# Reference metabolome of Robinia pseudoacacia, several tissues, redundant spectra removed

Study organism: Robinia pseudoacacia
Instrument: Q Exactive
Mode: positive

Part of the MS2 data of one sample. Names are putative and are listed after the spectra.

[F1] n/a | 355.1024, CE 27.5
strong (>30%): 145.029 [C9H5O2+] 177.055 [C10H9O3+]
medium (5-30%): 83.050 [C5H7O+] 89.039 [C7H5+] 95.050 [C6H7O+] 95.086 [C7H11+] 109.102 [C8H13+] 117.034 [C8H5O+] 137.060 [C8H9O2+] 137.096 [C9H13O+] 147.044 [C9H7O2+] 149.060 [C9H9O2+] 193.050 [C10H9O4+]
weak (<5%): 67.055 [C5H7+] 69.034 [C4H5O+] 81.071 [C6H9+] 119.049 [C8H7O+] 193.159
[F2] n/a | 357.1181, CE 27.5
strong (>30%): 147.044 [C9H7O2+]
medium (5-30%): 91.055 [C7H7+] 119.049 [C8H7O+] 357.114
weak (<5%): 177.164
[F3] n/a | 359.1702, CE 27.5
strong (>30%): 85.029 [C4H5O2+] 107.086 [C8H11+] 197.117 [C11H17O3+]
medium (5-30%): 61.029 [C2H5O2+] 69.034 [C4H5O+] 91.055 [C7H7+] 97.029 [C5H5O2+] 105.070 [C8H9+] 109.102 [C8H13+] 127.039 [C6H7O3+] 131.049 [C9H7O+] 133.101 [C10H13+] 135.117 [C10H15+] 137.060 [C8H9O2+] 137.096 [C9H13O+] 145.049 [C6H9O4+] 161.096 [C11H13O+] 179.107 [C11H15O2+]
weak (<5%): 81.034 [C5H5O+] 93.070 [C7H9+] 103.055 [C8H7+] 151.112 [C10H15O+] 163.076 [C10H11O2+]
[F4] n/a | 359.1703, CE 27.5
strong (>30%): 107.086 [C8H11+] 197.117 [C11H17O3+]
medium (5-30%): 69.034 [C4H5O+] 85.029 [C4H5O2+] 93.070 [C7H9+] 105.070 [C8H9+] 119.086 [C9H11+] 121.102 [C9H13+] 133.102 [C10H13+] 149.023 [C8H5O3+] 151.112 [C10H15O+] 161.097 [C11H13O+] 167.107 [C10H15O2+] 179.107 [C11H15O2+]
weak (<5%): 86.097 97.029 [C5H5O2+] 131.049 [C9H7O+] 137.060 [C8H9O2+] 145.050 [C6H9O4+] 163.039 [C9H7O3+]
[F5] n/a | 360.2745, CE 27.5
strong (>30%): 71.050 [C4H7O+] 81.071 [C6H9+] 93.071 [C7H9+] 227.164 [C13H23O3+] 275.200 [C18H27O2+ loss of CH11NO3]
medium (5-30%): 55.055 [C4H7+] 67.055 [C5H7+] 69.071 [C5H9+] 79.055 [C6H7+] 83.086 [C6H11+] 85.029 [C4H5O2+] 91.055 [C7H7+] 95.086 [C7H11+] 97.066 [C6H9O+] 105.070 [C8H9+] 107.086 [C8H11+] 109.101 [C8H13+] 119.086 [C9H11+] 127.040 [C6H7O3+] 131.086 [C10H11+] 133.101 [C10H13+] 135.117 [C10H15+] 145.050 [C6H9O4+] 147.117 [C11H15+] 159.117 [C12H15+] 177.128 [C12H17O+] 195.138 [C12H19O2+] 209.154

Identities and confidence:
F1 (355.1024): Composition C16H19O9+; not identified further.
F2 (357.1181): Ion C16H21O9+, likely [M+H]+ of C16H20O9; structure open.
Possible structures for C16H20O9 [M+H]+ (probability): 12% COC1(O)C(O)C(O)C(O)C(O)C1OC(=O)C=Cc1ccc(O)cc1; 88% none of these
F3 (359.1702): Ion C17H27O8+, likely [M+H]+ of C17H26O8; structure open.
Possible structures for C17H26O8 [M+H]+ (probability): 38% CC1(C)CC(OC2OC(CO)C(O)C(O)C2O)CC2(C)OC(=O)C=C12; 62% none of these
F4 (359.1703): Ion C17H27O8+, likely [M+H]+ of C17H26O8; structure open.
F5 (360.2745): Ion C19H38NO5+, likely [M+NH4]+ of C19H34O5; structure open. Likely class: Fatty Acyls.
